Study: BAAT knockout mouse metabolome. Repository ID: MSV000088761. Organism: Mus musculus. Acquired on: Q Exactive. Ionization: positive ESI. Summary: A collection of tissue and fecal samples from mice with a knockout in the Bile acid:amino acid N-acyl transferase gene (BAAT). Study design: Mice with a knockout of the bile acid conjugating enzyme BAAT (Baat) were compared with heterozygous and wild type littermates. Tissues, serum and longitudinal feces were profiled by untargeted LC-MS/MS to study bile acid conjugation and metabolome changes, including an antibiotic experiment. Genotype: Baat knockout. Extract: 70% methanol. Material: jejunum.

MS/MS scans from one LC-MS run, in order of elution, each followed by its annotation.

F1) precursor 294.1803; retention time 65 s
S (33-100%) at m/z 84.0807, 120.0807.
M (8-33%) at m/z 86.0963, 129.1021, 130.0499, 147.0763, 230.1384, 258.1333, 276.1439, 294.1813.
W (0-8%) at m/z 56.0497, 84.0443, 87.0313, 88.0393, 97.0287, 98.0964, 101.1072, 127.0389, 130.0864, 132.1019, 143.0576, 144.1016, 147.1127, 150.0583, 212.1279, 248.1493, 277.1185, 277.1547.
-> C15H24N3O3+; most likely C15H23N3O3 as [M+H]+. No structure assigned. Class: Carboxylic acids and derivatives. Estimated probability 0.98.
Peak assignments: 294.1813 C15H24N3O3+ precursor; 277.1547 C15H21N2O3+ (loss of NH3); 147.1127 C6H15N2O2+; 147.0763 C5H11N2O3+; 132.1019 C6H14NO2+; 130.0499 C5H8NO3+; 129.1021 C6H13N2O+; 120.0807 C8H10N+; 88.0393 C3H6NO2+; 86.0963 C5H12N+; 84.0807 C5H10N+; 84.0443 C4H6NO+
Ranked candidates for C15H23N3O3 [M+H]+: 0.47 Lysylphenylalanine, NCCCCC(N)C(=O)NC(Cc1ccccc1)C(=O)O; 0.11 phenylalanyllysine, NCCCCC(NC(=O)C(N)Cc1ccccc1)C(=O)O; 0.42 something else

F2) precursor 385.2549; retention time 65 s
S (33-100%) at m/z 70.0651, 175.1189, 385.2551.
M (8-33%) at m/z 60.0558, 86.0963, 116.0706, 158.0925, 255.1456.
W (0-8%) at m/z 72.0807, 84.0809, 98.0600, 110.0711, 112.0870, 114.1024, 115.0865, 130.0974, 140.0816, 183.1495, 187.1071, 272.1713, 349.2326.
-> C17H33N6O4+; most likely C17H32N6O4 as [M+H]+. No structure assigned. Class: Polypeptides. Estimated probability 1.00.
Peak assignments: 385.2551 C17H33N6O4+ precursor; 272.1713 C11H22N5O3+; 255.1456 C11H19N4O3+; 187.1071 C8H15N2O3+; 175.1189 C6H15N4O2+; 158.0925 C6H12N3O2+; 140.0816 C6H10N3O+; 130.0974 C5H12N3O+; 116.0706 C5H10NO2+; 115.0865 C5H11N2O+; 114.1024 C5H12N3+; 112.0870 C5H10N3+; 110.0711 C5H8N3+; 86.0963 C5H12N+; 84.0809 C5H10N+; 72.0807 C4H10N+; 70.0651 C4H8N+
Ranked candidates for C17H32N6O4 [M+H]+: 0.18 leucylprolylarginine, CC(C)CC(N)C(=O)N1CCCC1C(=O)NC(CCCN=C(N)N)C(=O)O; 0.12 Ile-Pro-Arg, CCC(C)C(N)C(=O)N1CCCC1C(=O)NC(CCCN=C(N)N)C(=O)O; 0.70 something else

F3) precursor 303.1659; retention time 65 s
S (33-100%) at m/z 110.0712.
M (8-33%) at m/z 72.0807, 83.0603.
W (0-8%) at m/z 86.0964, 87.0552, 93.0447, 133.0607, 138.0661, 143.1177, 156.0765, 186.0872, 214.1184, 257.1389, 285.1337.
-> C12H23N4O5+; most likely C12H22N4O5 as [M+H]+. No structure assigned. Estimated probability 0.98.
Peak assignments: 143.1177 C7H15N2O+; 138.0661 C6H8N3O+; 133.0607 C4H9N2O3+; 110.0712 C5H8N3+; 93.0447 C5H5N2+; 86.0964 C5H12N+; 83.0603 C4H7N2+; 72.0807 C4H10N+

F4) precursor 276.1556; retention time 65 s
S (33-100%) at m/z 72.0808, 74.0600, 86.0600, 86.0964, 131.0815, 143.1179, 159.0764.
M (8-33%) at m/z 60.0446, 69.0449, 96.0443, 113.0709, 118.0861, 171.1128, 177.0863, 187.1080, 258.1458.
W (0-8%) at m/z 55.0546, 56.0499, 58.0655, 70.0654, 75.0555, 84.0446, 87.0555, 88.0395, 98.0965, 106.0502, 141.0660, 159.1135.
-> C11H22N3O5+; most likely C11H21N3O5 as [M+H]+. No structure assigned. Estimated probability 1.00.
Peak assignments: 187.1080 C8H15N2O3+ (loss of C3H7NO2); 177.0863 C6H13N2O4+ (loss of C5H9NO); 171.1128 C8H15N2O2+; 159.1135 C7H15N2O2+; 159.0764 C6H11N2O3+; 143.1179 C7H15N2O+; 141.0660 C6H9N2O2+; 131.0815 C5H11N2O2+; 118.0861 C5H12NO2+; 113.0709 C5H9N2O+; 106.0502 C3H8NO3+; 98.0965 C6H12N+; 96.0443 C5H6NO+; 88.0395 C3H6NO2+; 87.0555 C3H7N2O+; 86.0964 C5H12N+; 86.0600 C4H8NO+; 84.0446 C4H6NO+; 75.0555 C2H7N2O+; 74.0600 C3H8NO+; 72.0808 C4H10N+; 70.0654 C4H8N+; 69.0449 C3H5N2+; 60.0446 C2H6NO+; 58.0655 C3H8N+; 56.0499 C3H6N+; 55.0546 C4H7+
Ranked candidates for C11H21N3O5 [M+H]+: 0.29 Gly-Thr-Val, CC(C)C(NC(=O)C(NC(=O)CN)C(C)O)C(=O)O; 0.13 Ser-Ala-Val, CC(NC(=O)C(N)CO)C(=O)NC(C(=O)O)C(C)C; 0.03 Ala-Ser-Val, CC(N)C(=O)NC(CO)C(=O)NC(C(=O)O)C(C)C; 0.55 something else

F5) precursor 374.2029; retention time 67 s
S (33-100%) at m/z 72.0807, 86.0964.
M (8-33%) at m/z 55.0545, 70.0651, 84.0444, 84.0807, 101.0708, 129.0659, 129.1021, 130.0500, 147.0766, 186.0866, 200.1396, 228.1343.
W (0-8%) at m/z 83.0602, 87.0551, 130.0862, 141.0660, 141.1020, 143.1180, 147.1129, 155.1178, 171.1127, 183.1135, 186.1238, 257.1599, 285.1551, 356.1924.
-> Ion formula probably C15H28N5O6+. Another ion of the same compound would help confirm this. Estimated probability 0.85.
Peak assignments: 356.1924 C15H26N5O5+ (loss of H2O); 285.1551 C12H21N4O4+ (loss of C3H7NO2); 257.1599 C11H21N4O3+; 228.1343 C10H18N3O3+; 200.1396 C9H18N3O2+; 186.0866 C7H12N3O3+; 183.1135 C9H15N2O2+; 171.1127 C8H15N2O2+; 155.1178 C8H15N2O+; 147.1129 C6H15N2O2+; 147.0766 C5H11N2O3+; 143.1180 C7H15N2O+; 141.1020 C7H13N2O+; 141.0660 C6H9N2O2+; 130.0862 C6H12NO2+; 130.0500 C5H8NO3+; 129.1021 C6H13N2O+; 129.0659 C5H9N2O2+; 101.0708 C4H9N2O+; 87.0551 C3H7N2O+; 86.0964 C5H12N+; 84.0807 C5H10N+; 84.0444 C4H6NO+; 83.0602 C4H7N2+; 72.0807 C4H10N+; 70.0651 C4H8N+; 55.0545 C4H7+

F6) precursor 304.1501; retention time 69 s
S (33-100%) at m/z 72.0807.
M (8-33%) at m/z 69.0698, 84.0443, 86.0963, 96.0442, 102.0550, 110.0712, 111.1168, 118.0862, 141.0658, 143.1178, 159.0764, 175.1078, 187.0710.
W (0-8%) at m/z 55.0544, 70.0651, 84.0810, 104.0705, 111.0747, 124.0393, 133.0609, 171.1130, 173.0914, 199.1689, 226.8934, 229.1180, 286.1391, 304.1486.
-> C12H22N3O6+; most likely C12H21N3O6 as [M+H]+. No structure assigned. Estimated probability 0.95.
Peak assignments: 304.1486 C12H22N3O6+ precursor; 286.1391 C12H20N3O5+ (loss of H2O); 229.1180 C10H17N2O4+ (loss of C2H5NO2); 187.0710 C7H11N2O4+; 175.1078 C7H15N2O3+; 171.1130 C8H15N2O2+; 159.0764 C6H11N2O3+; 143.1178 C7H15N2O+; 141.0658 C6H9N2O2+; 133.0609 C4H9N2O3+; 124.0393 C6H6NO2+; 118.0862 C5H12NO2+; 111.1168 C8H15+; 110.0712 C5H8N3+; 104.0705 C4H10NO2+; 102.0550 C4H8NO2+; 96.0442 C5H6NO+; 86.0963 C5H12N+; 84.0810 C5H10N+; 84.0443 C4H6NO+; 72.0807 C4H10N+; 70.0651 C4H8N+; 69.0698 C5H9+; 55.0544 C4H7+
Ranked candidates for C12H21N3O6 [M+H]+: 0.10 Val-Ala-Asp, CC(NC(=O)C(N)C(C)C)C(=O)NC(CC(=O)O)C(=O)O; 0.04 Gly-Ile-Asp, CCC(C)C(NC(=O)CN)C(=O)NC(CC(=O)O)C(=O)O; 0.86 something else

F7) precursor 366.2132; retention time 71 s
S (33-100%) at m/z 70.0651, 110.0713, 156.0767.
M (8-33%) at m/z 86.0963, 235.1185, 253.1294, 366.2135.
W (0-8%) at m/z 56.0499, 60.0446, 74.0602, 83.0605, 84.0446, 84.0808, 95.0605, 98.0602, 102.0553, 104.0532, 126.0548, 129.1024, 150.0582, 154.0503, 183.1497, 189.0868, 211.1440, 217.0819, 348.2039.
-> C17H28N5O4+; most likely C17H27N5O4 as [M+H]+. No structure assigned. Estimated probability 0.99.
Peak assignments: 366.2135 C17H28N5O4+ precursor; 253.1294 C11H17N4O3+; 235.1185 C11H15N4O2+; 211.1440 C11H19N2O2+; 189.0868 C7H13N2O4+; 156.0767 C6H10N3O2+; 126.0548 C6H8NO2+; 110.0713 C5H8N3+; 95.0605 C5H7N2+; 86.0963 C5H12N+; 84.0808 C5H10N+; 70.0651 C4H8N+; 60.0446 C2H6NO+
Ranked candidates for C17H27N5O4 [M+H]+: 0.49 CC(C)CC(N)C(=O)N1CCCC1C(=O)NC(Cc1cnc[nH]1)C(=O)O; 0.06 CCC(C)C(N)C(=O)N1CCCC1C(=O)NC(Cc1cnc[nH]1)C(=O)O; 0.45 something else

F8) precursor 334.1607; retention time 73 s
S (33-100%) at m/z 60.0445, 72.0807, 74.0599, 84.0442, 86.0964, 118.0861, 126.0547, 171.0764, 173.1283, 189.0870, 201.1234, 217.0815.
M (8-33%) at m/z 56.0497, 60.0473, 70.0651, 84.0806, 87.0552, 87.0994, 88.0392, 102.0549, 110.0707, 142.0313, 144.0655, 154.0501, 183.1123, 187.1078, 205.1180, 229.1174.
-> C13H24N3O7+; most likely C13H23N3O7 as [M+H]+. No structure assigned. Estimated probability 0.99.
Peak assignments: 229.1174 C10H17N2O4+; 217.0815 C8H13N2O5+; 205.1180 C8H17N2O4+; 201.1234 C9H17N2O3+; 189.0870 C7H13N2O4+; 187.1078 C8H15N2O3+; 183.1123 C9H15N2O2+; 173.1283 C8H17N2O2+; 171.0764 C7H11N2O3+; 154.0501 C7H8NO3+; 144.0655 C6H10NO3+; 126.0547 C6H8NO2+; 118.0861 C5H12NO2+; 110.0707 C5H8N3+; 102.0549 C4H8NO2+; 88.0392 C3H6NO2+; 87.0552 C3H7N2O+; 86.0964 C5H12N+; 84.0806 C5H10N+; 84.0442 C4H6NO+; 74.0599 C3H8NO+; 72.0807 C4H10N+; 70.0651 C4H8N+; 60.0445 C2H6NO+; 56.0497 C3H6N+
Ranked candidates for C13H23N3O7 [M+H]+: 0.11 Ser-Glu-Val, CC(C)C(NC(=O)C(CCC(=O)O)NC(=O)C(N)CO)C(=O)O; 0.03 Glu-Val-Ser, CC(C)C(NC(=O)C(N)CCC(=O)O)C(=O)NC(CO)C(=O)O; 0.86 something else
